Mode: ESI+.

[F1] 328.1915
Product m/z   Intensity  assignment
    300.196         100 C19H26NO2+ loss of CO
    282.186          53 C19H24NO+ loss of CH2O2
    328.192          31 C20H26NO3+ (precursor)
    240.139          23 C16H18NO+ loss of C4H8O2
    301.199          15
    283.189           9
    123.080           7
     97.065           7    C6H9O+
    113.060           6   C6H9O2+
    213.128           6 C15H17O+ loss of C5H9NO2
Result: Ion formula probably C20H26NO3+. RT = 4.1 min

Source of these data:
Source: Homo sapiens
MS platform: Q Exactive
This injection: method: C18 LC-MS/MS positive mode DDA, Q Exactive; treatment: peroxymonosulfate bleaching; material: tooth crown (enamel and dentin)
Study: phase 3 300 human teeth samples
Accession: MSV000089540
